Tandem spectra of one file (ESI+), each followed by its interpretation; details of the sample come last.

{"Id": "S1", "Precursor": 498.3577, "ChargeState": "1+", "peakList": [[449.3048, 1.000, "C30H41O3+ loss of CH7NO"], [431.2950, 0.811, "C30H39O2+ loss of CH9NO2"], [467.3159, 0.705, "C30H43O4+ loss of CH5N"], [95.0861, 0.421, "C7H11+"], [157.1011, 0.305, "C12H13+"], [119.0858, 0.291, "C9H11+"], [407.2952, 0.274, "C28H39O2+ loss of C3H9NO2"], [93.0705, 0.261, "C7H9+"], [159.1170, 0.248, "C12H15+"], [81.0704, 0.239, "C6H9+"]]}
Result: Tentative composition C31H48NO4+. Energy setting: 27.5.

{"Id": "S2", "Precursor": 498.2546, "ChargeState": "1+", "peakList": [[123.1171, 1.000, "C9H15+"], [85.0290, 0.513, "C4H5O2+"], [169.1224, 0.385, "C10H17O2+"], [73.0292, 0.383, "C3H5O2+"], [97.0289, 0.378, "C5H5O2+"], [151.1118, 0.350, "C10H15O+"], [69.0343, 0.263, "C4H5O+"], [133.0496, 0.245, "C5H9O4+"], [69.0707, 0.212, "C5H9+"], [115.0392, 0.209, "C5H7O3+"]]}
Result: C21H40NO12+; most likely C21H36O12 as [M+NH4]+. No structure assigned. Energy setting: 27.5.

{"Id": "S3", "Precursor": 499.2691, "ChargeState": "1+", "peakList": [[463.2481, 1.000, "C29H35O5+ loss of 2 H2O"], [187.0754, 0.204, "C12H11O2+"], [445.2375, 0.145, "C29H33O4+ loss of 3 H2O"], [225.1277, 0.126, "C16H17O+"], [157.1012, 0.105, "C12H13+"], [427.2269, 0.105, "C29H31O3+ loss of H8O4"], [464.2516, 0.098], [143.0858, 0.096, "C11H11+"], [131.0856, 0.094, "C10H11+"], [145.1012, 0.094, "C11H13+"]]}
Result: The ion is C29H39O7+. Energy setting: 27.5.

{"Id": "S4", "Precursor": 498.3211, "ChargeState": "1+", "peakList": [[463.2843, 1.000, "C30H39O4+ loss of H2O + NH3"], [403.2632, 0.860, "C28H35O2+ loss of C2H9NO3"], [445.2754, 0.395, "C30H37O3+ loss of 2 H2O + NH3"], [209.1317, 0.257], [221.1317, 0.253], [207.1169, 0.244, "C16H15+"], [263.1789, 0.223, "C20H23+"], [95.0861, 0.210, "C7H11+"], [195.1166, 0.200, "C15H15+"], [197.1328, 0.190, "C15H17+"]]}
Result: C30H44NO5+; most likely C30H40O5 as [M+NH4]+. No structure assigned. Energy setting: 27.5.

{"Id": "S5", "Precursor": 497.2533, "ChargeState": "1+", "peakList": [[407.2218, 1.000, "C26H31O4+ loss of C3H6O3"], [425.2327, 0.382, "C26H33O5+ loss of C3H4O2"], [251.1431, 0.263, "C18H19O+"], [109.0651, 0.201, "C7H9O+"], [123.0806, 0.195, "C8H11O+"], [311.2000, 0.149], [169.1012, 0.129, "C13H13+"], [437.2333, 0.127, "C27H33O5+ loss of C2H4O2"], [171.1169, 0.120, "C13H15+"], [143.0856, 0.113, "C11H11+"]]}
Result: The ion is C29H37O7+. Energy setting: 27.5.

{"Id": "S6", "Precursor": 497.2899, "ChargeState": "1+", "peakList": [[437.2688, 1.000, "C28H37O4+ loss of C2H4O2"], [479.2806, 0.495, "C30H39O5+ loss of H2O"], [419.2582, 0.405, "C28H35O3+ loss of C2H6O3"], [95.0861, 0.395, "C7H11+"], [461.2707, 0.312, "C30H37O4+ loss of 2 H2O"], [105.0703, 0.290, "C8H9+"], [421.2373, 0.281, "C27H33O4+ loss of C3H8O2"], [119.0858, 0.279, "C9H11+"], [157.1011, 0.276, "C12H13+"], [143.0855, 0.275, "C11H11+"]]}
Result: The ion is C30H41O6+. Energy setting: 27.5.

{"Id": "S7", "Precursor": 498.3212, "ChargeState": "1+", "peakList": [[463.2844, 1.000, "C30H39O4+ loss of H2O + NH3"], [83.0498, 0.541, "C5H7O+"], [445.2744, 0.539, "C30H37O3+ loss of 2 H2O + NH3"], [55.0552, 0.455, "C4H7+"], [69.0960, 0.311], [403.2630, 0.281, "C28H35O2+ loss of C2H9NO3"], [119.0859, 0.209, "C9H11+"], [145.1013, 0.205, "C11H13+"], [157.1012, 0.197, "C12H13+"], [159.1173, 0.195, "C12H15+"]]}
Result: C30H44NO5+; most likely C30H40O5 as [M+NH4]+. No structure assigned. Energy setting: 27.5.

{"Id": "S8", "Precursor": 499.2327, "ChargeState": "1+", "peakList": [[137.0597, 1.000, "C8H9O2+"], [81.0706, 0.897, "C6H9+"], [109.0652, 0.275, "C7H9O+"], [231.1015, 0.264, "C14H15O3+"], [79.0549, 0.197, "C6H7+"], [405.2061, 0.186, "C26H29O4+ loss of C2H6O4"], [499.2323, 0.144, "precursor"], [393.2061, 0.141, "C25H29O4+"], [225.1275, 0.134, "C16H17O+"], [189.0912, 0.125, "C12H13O2+"]]}
Result: The ion is C28H35O8+. Energy setting: 27.5.

{"Id": "S9", "Precursor": 499.3056, "ChargeState": "1+", "peakList": [[95.0860, 1.000, "C7H11+"], [111.0444, 0.837, "C6H7O2+"], [481.2958, 0.596], [107.0860, 0.556, "C8H11+"], [123.0807, 0.535, "C8H11O+"], [119.0858, 0.518, "C9H11+"], [177.0910, 0.504, "C11H13O2+"], [105.0703, 0.487, "C8H9+"], [83.0498, 0.477, "C5H7O+"], [93.0705, 0.443, "C7H9+"]]}
Result: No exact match. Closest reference: Cucurbitacin IIb, CC(C)(O)CCC(=O)C(C)(O)C1C(O)CC2(C)C3CC=C4C(CC(O)C(O)C4(C)C)C3(C)C(=O)CC12C ([M+H-2H2O]+ 485.3262), shifted by +13.9793 (+O -H2). Ion formula C30H43O6+. The formula is firmer than the structure. Energy setting: 27.5.

{"Id": "S10", "Precursor": 499.2330, "ChargeState": "1+", "peakList": [[137.0597, 1.000, "C8H9O2+"], [81.0705, 0.950, "C6H9+"], [69.0343, 0.736, "C4H5O+"], [139.0754, 0.485, "C8H11O2+"], [499.2324, 0.432, "precursor"], [109.0652, 0.311, "C7H9O+"], [421.2003, 0.305], [439.2113, 0.237, "C26H31O6+ loss of C2H4O2"], [481.2222, 0.228, "C28H33O7+ loss of H2O"], [173.0963, 0.226, "C12H13O+"]]}
Result: The ion is C28H35O8+. Energy setting: 27.5.
Candidates, with the chance of each: schirubridilactone F, CC1=CC(C2OC34C(=CCC3C2C)C2C(O)CC3C(C)(C)OC5CC(=O)OC53CC2(O)CC4O)OC1=O as [M+H-H2O]+, p=0.05; CC1=CC(C2OC34C(=O)CC5(O)CC67OC(=O)CC6OC(C)(C)C7CCC5C3=CCC4C2C)OC1=O as [M+H]+ (in silico), p=0.05; not listed, p=0.90

{"Id": "S11", "Precursor": 499.2691, "ChargeState": "1+", "peakList": [[439.2482, 1.000, "C27H35O5+ loss of C2H4O2"], [421.2372, 0.858, "C27H33O4+ loss of C2H6O3"], [109.0652, 0.271, "C7H9O+"], [207.1011, 0.259, "C12H15O3+"], [147.0802, 0.203, "C10H11O+"], [143.0857, 0.175, "C11H11+"], [81.0705, 0.174, "C6H9+"], [137.0599, 0.172, "C8H9O2+"], [119.0857, 0.167, "C9H11+"], [157.1013, 0.146, "C12H13+"]]}
Result: The ion is C29H39O7+. Energy setting: 27.5.

{"Id": "S12", "Precursor": 499.3413, "ChargeState": "1+", "peakList": [[121.1014, 1.000, "C9H13+"], [133.1012, 0.693, "C10H13+"], [107.0859, 0.687, "C8H11+"], [81.0705, 0.653, "C6H9+"], [119.0857, 0.608, "C9H11+"], [95.0860, 0.588, "C7H11+"], [93.0705, 0.484, "C7H9+"], [105.0702, 0.476, "C8H9+"], [137.0599, 0.468, "C8H9O2+"], [135.1168, 0.457, "C10H15+"]]}
Result: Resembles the [M+H-H2O]+ spectrum of enoxolone (CC1(C(=O)O)CCC2(C)CCC3(C)C(=CC(=O)C4C5(C)CCC(O)C(C)(C)C5CCC43C)C2C1, m/z 453.3363); the precursor differs by +CH2O2. That gives C31H47O5+. Treat the relationship as a lead only. Energy setting: 27.5.

{"Id": "S13", "Precursor": 497.2534, "ChargeState": "1+", "peakList": [[207.1015, 1.000, "C12H15O3+"], [421.2372, 0.615, "C27H33O4+ loss of C2H4O3"], [147.0804, 0.472, "C10H11O+"], [161.0962, 0.336, "C11H13O+"], [133.1013, 0.266, "C10H13+"], [189.0910, 0.176, "C12H13O2+"], [227.1430, 0.168, "C16H19O+"], [119.0858, 0.134, "C9H11+"], [105.0704, 0.120, "C8H9+"], [109.0652, 0.120, "C7H9O+"]]}
Result: Tentative composition C29H37O7+. Energy setting: 27.5.

{"Id": "S14", "Precursor": 497.2169, "ChargeState": "1+", "peakList": [[437.1960, 1.000, "C26H29O6+ loss of C2H4O2"], [497.2171, 0.516, "precursor"], [137.0598, 0.483, "C8H9O2+"], [81.0706, 0.447, "C6H9+"], [419.1852, 0.436, "C26H27O5+ loss of C2H6O3"], [95.0861, 0.281, "C7H11+"], [109.0652, 0.276, "C7H9O+"], [479.2070, 0.210, "C28H31O7+ loss of H2O"], [235.1122, 0.185, "C17H15O+"], [123.0807, 0.171, "C8H11O+"]]}
Result: The ion is C28H33O8+. Energy setting: 27.5.

{"Id": "S15", "Precursor": 499.3419, "ChargeState": "1+", "peakList": [[95.0861, 1.000, "C7H11+"], [481.3314, 0.633, "C31H45O4+ loss of H2O"], [107.0860, 0.447, "C8H11+"], [159.1168, 0.384, "C12H15+"], [67.0551, 0.350, "C5H7+"], [93.0704, 0.348, "C7H9+"], [121.1015, 0.339, "C9H13+"], [453.3370, 0.329, "C30H45O3+ loss of CH2O2"], [81.0705, 0.301, "C6H9+"], [105.0702, 0.297, "C8H9+"]]}
Result: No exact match. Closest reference: enoxolone, CC1(C(=O)O)CCC2(C)CCC3(C)C(=CC(=O)C4C5(C)CCC(O)C(C)(C)C5CCC43C)C2C1 ([M+H-H2O]+ 453.3363), shifted by +46.0055 (+CH2O2). That gives C31H47O5+. The scaffold is a hypothesis. Energy setting: 27.5.

{"Id": "S16", "Precursor": 498.2545, "ChargeState": "1+", "peakList": [[123.1171, 1.000, "C9H15+"], [73.0292, 0.487, "C3H5O2+"], [97.0289, 0.466, "C5H5O2+"], [151.1118, 0.395, "C10H15O+"], [85.0291, 0.368, "C4H5O2+"], [115.0393, 0.361, "C5H7O3+"], [169.1225, 0.300, "C10H17O2+"], [69.0343, 0.275, "C4H5O+"], [57.0344, 0.268, "C3H5O+"], [69.0706, 0.233, "C5H9+"]]}
Result: C21H40NO12+; most likely C21H36O12 as [M+NH4]+. No structure assigned. Energy setting: 27.5.

{"Id": "S17", "Precursor": 499.3059, "ChargeState": "1+", "peakList": [[327.1952, 1.000, "C21H27O3+"], [157.1013, 0.782, "C12H13+"], [145.1012, 0.764, "C11H13+"], [463.2846, 0.742, "C30H39O4+ loss of 2 H2O"], [105.0703, 0.740, "C8H9+"], [119.0858, 0.735, "C9H11+"], [171.1171, 0.680, "C13H15+"], [107.0860, 0.649, "C8H11+"], [133.1016, 0.580, "C10H13+"], [93.0704, 0.579, "C7H9+"]]}
Result: The ion is C30H43O6+. Energy setting: 27.5.

{"Id": "S18", "Precursor": 499.3054, "ChargeState": "1+", "peakList": [[463.2844, 1.000, "C30H39O4+ loss of 2 H2O"], [95.0860, 0.459, "C7H11+"], [464.2875, 0.344], [157.1015, 0.257, "C12H13+"], [93.0704, 0.256, "C7H9+"], [445.2744, 0.251, "C30H37O3+ loss of 3 H2O"], [67.0549, 0.250, "C5H7+"], [133.1013, 0.242, "C10H13+"], [119.0856, 0.238, "C9H11+"], [221.1329, 0.232, "C17H17+"]]}
Result: The ion is C30H43O6+. Energy setting: 27.5.

{"Id": "S19", "Precursor": 499.3418, "ChargeState": "1+", "peakList": [[95.0861, 1.000, "C7H11+"], [67.0551, 0.489, "C5H7+"], [119.0861, 0.432, "C9H11+"], [81.0705, 0.427, "C6H9+"], [481.3340, 0.427], [469.3303, 0.416], [107.0860, 0.404, "C8H11+"], [55.0552, 0.397, "C4H7+"], [159.1173, 0.365, "C12H15+"], [121.1012, 0.363, "C9H13+"]]}
Result: The ion is C31H47O5+. Energy setting: 27.5.

{"Id": "S20", "Precursor": 497.2899, "ChargeState": "1+", "peakList": [[461.2689, 1.000, "C30H37O4+ loss of 2 H2O"], [479.2793, 0.889, "C30H39O5+ loss of H2O"], [109.0652, 0.870, "C7H9O+"], [81.0706, 0.598, "C6H9+"], [105.0703, 0.575, "C8H9+"], [95.0861, 0.545, "C7H11+"], [443.2576, 0.533, "C30H35O3+ loss of 3 H2O"], [93.0705, 0.490, "C7H9+"], [119.0858, 0.485, "C9H11+"], [137.0598, 0.484, "C8H9O2+"]]}
Result: The ion is C30H41O6+. Energy setting: 27.5.

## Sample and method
Organism listed for the study: Schisandra chinensis
MS platform: Q Exactive
Title: Reference metabolome of Schisandra chinensis, several tissues, redundant spectra removed
